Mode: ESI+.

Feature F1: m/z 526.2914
**60-100%** 227.2003 [C14H27O2+], 385.2732 [C25H37O3+]
**5-25%** 93.0695 [C7H9+], 119.0852 [C9H11+], 133.0858, 255.2316 [C16H31O2+]
**0-5%** 91.0538 [C7H7+], 95.0851 [C7H11+], 131.0855 [C10H11+], 133.1008 [C10H13+]
ID: lysophosphatidylethanolamine; LPE 22:6; C27H44NO7P; [M+H]+. Retention time: 15.8 min.

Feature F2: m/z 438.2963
**60-100%** 266.2838 [C18H36N+]
**25-60%** 284.2943 [C18H38NO+]
**5-25%** 364.2603 [C18H39NO4P+], 420.2865 [C21H43NO5P+], 438.2967 [C21H45NO6P+ precursor]
ID: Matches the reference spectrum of LPE O-16:1: C21H44NO6P, ion [M+H]+. The chain is known only by its carbons and double bonds. Compound class: ether lysophosphatidylethanolamine. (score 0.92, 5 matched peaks). Retention time: 21.8 min.

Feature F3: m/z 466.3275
**60-100%** 294.3148 [C20H40N+]
**25-60%** 312.3253 [C20H42NO+]
**5-25%** 392.2917 [C20H43NO4P+], 448.3177, 466.3278 [C23H49NO6P+ precursor]
**0-5%** 155.0101 [C3H8O5P+]
ID: LPE O-18:1, C23H48NO6P, [M+H]+ (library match). Class: ether lysophosphatidylethanolamine. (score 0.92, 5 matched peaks). Retention time: 26.4 min.

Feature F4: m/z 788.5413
**60-100%** 184.0729, 603.5323 [C39H71O4+]
**5-25%** 95.0851 [C7H11+], 121.1007 [C9H13+], 265.2522 [C18H33O+], 339.2882 [C21H39O3+], 352.2861
**0-5%** 97.1006, 109.1008 [C8H13+], 135.1166 [C10H15+]
ID: PS 36:2, C42H78NO10P, [M+H]+; phosphatidylserine by its class-specific fragments. Retention time: 39.6 min.

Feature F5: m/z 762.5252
**60-100%** 184.0729, 577.5165 [C37H69O4+]
**5-25%** 95.0850 [C7H11+], 185.0760, 265.2514 [C18H33O+], 339.2883 [C21H39O3+], 603.5316 [C39H71O4+], 621.5434 [C39H73O5+]
**0-5%** 97.1004 [C7H13+], 186.0767
ID: Lipid: PS 34:1 (C40H76NO10P, [M+H]+). Sum composition; the individual chains are not resolved. Retention time: 45.2 min.

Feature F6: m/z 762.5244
**60-100%** 184.0730, 577.5168 [C37H69O4+]
**5-25%** 95.0850 [C7H11+], 185.0764, 265.2517 [C18H33O+], 309.2780 [C20H37O2+], 339.2886 [C21H39O3+], 603.5315 [C39H71O4+], 621.5432 [C39H73O5+]
**0-5%** 109.1007
ID: [M+H]+ of PS 34:1, C40H76NO10P (rule-based lipid annotation). Retention time: 46.5 min.

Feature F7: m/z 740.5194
**60-100%** 313.2733 [C19H37O3+], 599.5021 [C39H67O4+]
**5-25%** 95.0851 [C7H11+], 109.1009 [C8H13+], 119.0853 [C9H11+], 133.1009 [C10H13+], 184.0731 [C5H15NO4P+], 203.1792 [C15H23+], 239.2368 [C16H31O+], 330.2788 [C22H36NO+]
ID: Formula only (level 4): ion C41H75NO8P+; adduct uncertain. Retention time: 54.6 min.

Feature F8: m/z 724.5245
**60-100%** 361.2729 [C23H37O3+]
**25-60%** 364.2601 [C18H39NO4P+]
**5-25%** 95.0850 [C7H11+], 119.0852 [C9H11+], 121.1008 [C9H13+], 129.0544 [C6H9O3+], 133.1009 [C10H13+], 203.1791 [C15H23+], 266.2838 [C18H36N+], 269.2258 [C20H29+]
ID: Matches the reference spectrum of PE O-36:5: C41H74NO7P, ion [M+H]+. Class: ether phosphatidylethanolamine. Retention time: 55.6 min.

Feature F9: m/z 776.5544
**60-100%** 387.2880 [C25H39O3+]
**5-25%** 91.0537 [C7H7+], 93.0693 [C7H9+], 95.0849 [C7H11+], 121.1007 [C9H13+], 133.1007 [C10H13+], 184.0729 [C5H15NO4P+], 198.0884, 292.2992 [C20H38N+], 390.2755 [C20H41NO4P+]
ID: Level 3: C45H78NO7P | [M+H]+ | PE O-40:7 or isomer. Only the total of carbons and double bonds is known. Class: ether phosphatidylethanolamine. Retention time: 56.3 min.

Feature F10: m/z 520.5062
**60-100%** 264.2680 [C18H34N+]
**5-25%** 252.2684 [C17H34N+], 282.2787 [C18H36NO+]
ID: Head-group and chain ions give ceramide: Cer 18:1;O2/16:0, C34H67NO3, [M+H-H2O]+. Retention time: 56.4 min.

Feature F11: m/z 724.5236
**60-100%** 361.2725 [C23H37O3+]
**25-60%** 364.2597 [C18H39NO4P+]
**5-25%** 95.0850 [C7H11+], 105.0693 [C8H9+], 119.0851 [C9H11+], 129.0542 [C6H9O3+], 133.1007 [C10H13+], 203.1789 [C15H23+], 266.2834 [C18H36N+], 269.2255 [C20H29+]
ID: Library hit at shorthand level: PE O-36:5 | C41H74NO7P | [M+H]+. Only the total of carbons and double bonds is known. (ether phosphatidylethanolamine). Retention time: 56.6 min.

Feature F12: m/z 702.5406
**60-100%** 313.2731 [C19H37O3+], 339.2884 [C21H39O3+]
**5-25%** 95.0851 [C7H11+], 257.2472 [C16H33O2+], 266.2838 [C18H36N+], 292.2994 [C20H38N+], 364.2602 [C18H39NO4P+], 390.2758 [C20H41NO4P+]
**0-5%** 109.1008 [C8H13+]
ID: C39H76NO7P, seen as [M+H]+: PE O-34:2. Class: ether phosphatidylethanolamine. Retention time: 58.1 min.

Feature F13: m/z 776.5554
**60-100%** 385.2730 [C25H37O3+]
**25-60%** 392.2913 [C20H43NO4P+]
**5-25%** 91.0537 [C7H7+], 93.0694 [C7H9+], 105.0695 [C8H9+], 119.0852 [C9H11+], 131.0851 [C10H11+], 133.1008 [C10H13+], 184.0730 [C5H15NO4P+], 294.3147 [C20H40N+]
ID: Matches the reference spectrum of PE O-40:7: C45H78NO7P, ion [M+H]+. Sum composition; the individual chains are not resolved. Belongs to ether phosphatidylethanolamine. Retention time: 58.4 min.

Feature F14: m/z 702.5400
**60-100%** 311.2573 [C19H35O3+], 339.2883 [C21H39O3+]
**25-60%** 313.2729 [C19H37O3+]
**5-25%** 364.2599 [C18H39NO4P+], 390.2755 [C20H41NO4P+], 392.2912 [C20H43NO4P+]
**0-5%** 121.1007 [C9H13+], 237.2211 [C16H29O+], 266.2838 [C18H36N+], 294.3148 [C20H40N+]
ID: PE O-34:2, C39H76NO7P, [M+H]+ (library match). Compound class: ether phosphatidylethanolamine. Retention time: 59.2 min.

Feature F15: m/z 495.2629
**60-100%** 439.2026 [C26H32O4P+], 495.2654 [C30H40O4P+ precursor]
**25-60%** 383.1403 [C22H24O4P+]
**5-25%** 327.0779 [C18H16O4P+], 384.1439, 440.2062
ID: [M+H]+, C30H39O4P, CC(C)(C)c1ccccc1OP(=O)(Oc1ccccc1C(C)(C)C)Oc1ccccc1C(C)(C)C, Tris(tert-butylphenyl) phosphate [level 2]. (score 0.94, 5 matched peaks). Retention time: 59.4 min.

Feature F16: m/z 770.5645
**60-100%** 341.3042 [C21H41O3+], 629.5486 [C41H73O4+]
**5-25%** 93.0694 [C7H9+], 95.0850 [C7H11+], 109.1008 [C8H13+], 121.1008 [C9H13+], 184.0729 [C5H15NO4P+], 205.1947 [C15H25+], 271.2411 [C20H31+], 332.2939 [C22H38NO+]
ID: Level 4: C43H81NO8P+. Retention time: 59.5 min.

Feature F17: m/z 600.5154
**60-100%** 383.3149 [C23H43O4+]
**25-60%** 439.3773 [C27H51O4+]
**5-25%** 95.0851 [C7H11+], 109.1009 [C8H13+], 127.1115 [C8H15O+], 183.1741 [C12H23O+], 262.2524 [C18H32N+], 411.3458 [C25H47O4+]
**0-5%** 264.2680
ID: Level 3: TG 32:0 | C35H66O6 | [M+NH4]+. Retention time: 60.7 min.

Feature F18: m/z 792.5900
**60-100%** 184.0729 [C5H15NO4P+]
**25-60%** 361.2726 [C23H37O3+], 387.2881 [C25H39O3+]
**5-25%** 185.0765, 186.0771, 406.3070 [C21H45NO4P+], 415.3193 [C27H43O3+], 432.3225 [C23H47NO4P+], 607.5555, 651.5299 [C36H76O7P+]
ID: Level 3: PC O-38:6 | C46H82NO7P | [M+H]+. Retention time: 60.7 min.

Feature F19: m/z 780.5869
**60-100%** 389.3043 [C25H41O3+]
**25-60%** 391.3197 [C25H43O3+]
**5-25%** 93.0693 [C7H9+], 95.0850 [C7H11+], 121.1008 [C9H13+], 294.3146 [C20H40N+], 390.2761, 392.2911 [C20H43NO4P+]
**0-5%** 107.0851 [C8H11+], 417.3351 [C27H45O3+]
ID: [M+H]+ of PE O-40:5, C45H82NO7P; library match, given at the level the spectrum supports. Belongs to ether phosphatidylethanolamine. Retention time: 60.8 min.

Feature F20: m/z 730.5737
**60-100%** 367.3198 [C23H43O3+]
**5-25%** 184.0730 [C5H15NO4P+], 266.2837 [C18H36N+], 313.2731 [C19H37O3+], 339.2884 [C21H39O3+], 364.2603 [C18H39NO4P+]
**0-5%** 95.0850 [C7H11+], 97.1006 [C7H13+], 109.1008 [C8H13+], 293.2834 [C20H37O+]
ID: Lipid PE O-36:2 (C41H80NO7P, [M+H]+), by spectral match. Class: ether phosphatidylethanolamine. Retention time: 60.9 min.

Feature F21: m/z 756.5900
**60-100%** 367.3197 [C23H43O3+]
**5-25%** 292.2992 [C20H38N+], 339.2882 [C21H39O3+], 390.2755 [C20H41NO4P+], 393.3343 [C25H45O3+]
**0-5%** 95.0850 [C7H11+], 121.1008, 184.0728, 293.2830 [C20H37O+], 364.2916
ID: Level 3: C43H82NO7P | [M+H]+ | PE O-38:3 or isomer. Sum composition; the individual chains are not resolved. Compound class: ether phosphatidylethanolamine. Retention time: 61.3 min.

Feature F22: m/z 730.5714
**60-100%** 339.2883 [C21H39O3+], 367.3198 [C23H43O3+]
**5-25%** 95.0850 [C7H11+], 184.0731 [C5H15NO4P+], 266.2836 [C18H36N+], 294.3149 [C20H40N+], 313.2730 [C19H37O3+], 364.2602 [C18H39NO4P+], 392.2912 [C20H43NO4P+]
**0-5%** 121.1009 [C9H13+]
ID: [M+H]+ of PE O-36:2, C41H80NO7P; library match, given at the level the spectrum supports. Compound class: ether phosphatidylethanolamine. Retention time: 61.9 min.

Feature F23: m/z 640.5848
**60-100%** 412.4139 [C26H54NO2+], 468.4760 [C30H62NO2+], 482.4915 [C31H64NO2+]
**25-60%** 296.3302 [C20H42N+], 352.3927 [C24H50N+], 580.6013, 594.6168, 622.6483
**5-25%** 436.4861 [C30H62N+], 496.5075 [C32H66NO2+]
ID: Level 4: C39H78NO5+. Retention time: 64.6 min.

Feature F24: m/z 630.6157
**60-100%** 264.2679 [C18H34N+]
**5-25%** 252.2684 [C17H34N+], 265.2713, 282.2786 [C18H36NO+]
ID: Lipid: Cer 18:1;O2/24:1 (C42H81NO3, [M+H-H2O]+). Retention time: 64.6 min.

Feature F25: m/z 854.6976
**60-100%** 184.0717 [C9H12O4+•], 713.6925 [C45H94O3P+]
**5-25%** 836.8892
ID: [M+H]+ of PC O-42:3, C50H96NO7P (rule-based lipid annotation). Retention time: 65.5 min.

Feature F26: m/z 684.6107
**60-100%** 439.3775 [C27H51O4+], 467.4084 [C29H55O4+]
**5-25%** 95.0851 [C7H11+], 109.1009 [C8H13+], 123.1166 [C9H15+], 183.1741 [C12H23O+], 211.2054 [C14H27O+], 495.4400 [C31H59O4+]
**0-5%** 97.1008, 411.3458 [C25H47O4+]
ID: Level 3: TG 38:0 | C41H78O6 | [M+NH4]+. Retention time: 66.9 min.

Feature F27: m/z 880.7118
**60-100%** 184.0730 [C5H15NO4P+]
**5-25%** 739.8414, 820.8017, 821.7993, 861.9901, 862.9069
**0-5%** 594.5364, 844.8925
ID: [M+H]+ of PC O-44:4, C52H98NO7P (rule-based lipid annotation). Retention time: 67.4 min.

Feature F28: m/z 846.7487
**60-100%** 575.5018 [C37H67O4+]
**25-60%** 547.4707 [C35H63O4+]
**5-25%** 95.0850 [C7H11+], 109.1008 [C8H13+], 121.1008 [C9H13+], 135.1166 [C10H15+], 184.0730, 237.2209 [C16H29O+], 265.2519 [C18H33O+], 549.4860 [C35H65O4+]
ID: triacylglycerol; TG 50:3; C53H96O6; [M+NH4]+. Only the total of carbons and double bonds is known. Retention time: 70.6 min.

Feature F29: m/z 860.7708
**60-100%** 184.0730
**25-60%** 561.4868 [C36H65O4+], 575.5018 [C37H67O4+], 589.5182 [C38H69O4+]
**5-25%** 95.0851 [C7H11+], 121.1008 [C9H13+], 135.1166 [C10H15+], 185.0767, 563.5021 [C36H67O4+], 587.5016 [C38H67O4+]
ID: triacylglycerol; TG 51:3; C54H98O6; [M+NH4]+. Retention time: 71.2 min.

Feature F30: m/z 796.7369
**60-100%** 523.4711 [C33H63O4+]
**25-60%** 524.4744, 551.5024 [C35H67O4+]
**5-25%** 95.0851 [C7H11+], 109.1009 [C8H13+], 123.1166 [C9H15+], 211.2054 [C14H27O+], 239.2366 [C16H31O+], 495.4402 [C31H59O4+], 552.5059
ID: [M+NH4]+ of TG 46:0, C49H94O6 (rule-based lipid annotation). Retention time: 71.3 min.

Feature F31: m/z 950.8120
**60-100%** 603.5332 [C39H71O4+], 651.5330 [C43H71O4+]
**25-60%** 95.0850 [C7H11+], 109.1008 [C8H13+], 121.1008 [C9H13+], 135.1166 [C10H15+], 265.2519 [C18H33O+], 652.5375
**5-25%** 131.0853 [C10H11+], 339.2885 [C21H39O3+]
ID: Level 3: TG 58:7 | C61H104O6 | [M+NH4]+. Sum composition; the individual chains are not resolved. Retention time: 71.3 min.

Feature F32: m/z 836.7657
**60-100%** 563.5019 [C36H67O4+]
**25-60%** 537.4863 [C34H65O4+], 551.5018 [C35H67O4+], 577.5169 [C37H69O4+]
**5-25%** 95.0849 [C7H11+], 109.1007 [C8H13+], 239.2363 [C16H31O+], 549.4857 [C35H65O4+], 565.5164 [C36H69O4+], 591.5333 [C38H71O4+]
ID: Lipid: TG 49:1 (C52H98O6, [M+NH4]+). Retention time: 71.8 min.

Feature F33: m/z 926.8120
**60-100%** 605.5490 [C39H73O4+]
**25-60%** 95.0850 [C7H11+], 133.1008 [C10H13+], 203.1791 [C15H23+], 339.2884 [C21H39O3+], 341.3043 [C21H41O3+], 625.5172 [C41H69O4+], 627.5329 [C41H71O4+]
**5-25%** 91.0538 [C7H7+], 119.0852 [C9H11+]
ID: Lipid: TG 56:5 (C59H104O6, [M+NH4]+). Only the total of carbons and double bonds is known. Retention time: 72.2 min.

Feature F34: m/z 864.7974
**60-100%** 95.0850 [C7H11+], 109.1009 [C8H13+]
**25-60%** 97.1007 [C7H13+], 121.1010 [C9H13+], 123.1166 [C9H15+], 135.1167 [C10H15+], 565.5175 [C36H69O4+], 577.5172 [C37H69O4+], 591.5339 [C38H71O4+], 592.5364
ID: Level 3: TG 51:1 | C54H102O6 | [M+NH4]+. Retention time: 72.4 min.

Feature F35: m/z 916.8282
**60-100%** 617.5490 [C40H73O4+]
**25-60%** 603.5331 [C39H71O4+]
**5-25%** 95.0851 [C7H11+], 109.1008 [C8H13+], 121.1008 [C9H13+], 135.1166 [C10H15+], 265.2520 [C18H33O+], 589.5186 [C38H69O4+], 631.5646 [C41H75O4+], 643.5635 [C42H75O4+]
ID: Lipid: TG 55:3 (C58H106O6, [M+NH4]+). Retention time: 72.5 min.

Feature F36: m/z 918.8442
**60-100%** 591.5335 [C38H71O4+], 605.5488 [C39H73O4+], 619.5647 [C40H75O4+]
**25-60%** 95.0850 [C7H11+], 617.5488 [C40H73O4+], 645.5804 [C42H77O4+]
**5-25%** 97.1007 [C7H13+], 109.1008 [C8H13+], 563.5023 [C36H67O4+], 577.5172 [C37H69O4+]
ID: triacylglycerol; TG 55:2; C58H108O6; [M+NH4]+. Retention time: 73.1 min.

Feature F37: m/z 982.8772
**60-100%** 683.5959 [C45H79O4+]
**25-60%** 95.0850 [C7H11+], 109.1008 [C8H13+], 121.1008 [C9H13+], 135.1164 [C10H15+], 603.5331 [C39H71O4+], 631.5635 [C41H75O4+], 655.5642 [C43H75O4+], 681.5793 [C45H77O4+], 709.6104 [C47H81O4+]
ID: Lipid: TG 60:5 (C63H112O6, [M+NH4]+). Sum composition; the individual chains are not resolved. Retention time: 73.1 min.

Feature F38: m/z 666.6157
**60-100%** 369.3520 [C27H45+]
**5-25%** 576.7265, 649.6501
ID: Lipid: CE 18:2 (C45H76O2, [M+NH4]+). Double-bond position and branching are not determined. Retention time: 73.3 min.

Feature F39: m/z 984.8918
**60-100%** 95.0850 [C7H11+], 685.6108 [C45H81O4+]
**25-60%** 97.1007 [C7H13+], 109.1008 [C8H13+], 121.1008 [C9H13+], 123.1166 [C9H15+], 135.1165 [C10H15+], 629.5487 [C41H73O4+], 657.5795 [C43H77O4+], 687.6266 [C45H83O4+]
ID: [M+NH4]+ of TG 60:4, C63H114O6 (rule-based lipid annotation). Retention time: 73.5 min.

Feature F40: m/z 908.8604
**60-100%** 607.5638 [C39H75O4+]
**25-60%** 95.0850 [C7H11+], 109.1007 [C8H13+]
**5-25%** 97.1006 [C7H13+], 111.1164 [C8H15+], 123.1164 [C9H15+], 137.1321 [C10H17+], 184.0728, 267.2675 [C18H35O+], 341.3042 [C21H41O3+]
ID: Lipid: TG 54:0 (C57H110O6, [M+NH4]+). Sum composition; the individual chains are not resolved. Retention time: 73.9 min.

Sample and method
Source: Homo sapiens
Mass spectrometer: LTQ Orbitrap Velos
Study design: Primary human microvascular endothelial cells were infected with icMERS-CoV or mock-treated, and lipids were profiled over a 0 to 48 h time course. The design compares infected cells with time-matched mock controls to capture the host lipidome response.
This injection: material: primary human microvascular endothelial cells; time: 0 h; treatment: icMERS-CoV infection; extract: MPLEx chloroform phase (lipids); method: lipidomics, positive mode, HSS T3 column, LTQ Orbitrap Velos
Study: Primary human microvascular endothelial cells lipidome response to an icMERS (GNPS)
Keywords: omics, lipidomics, MERS-CoV
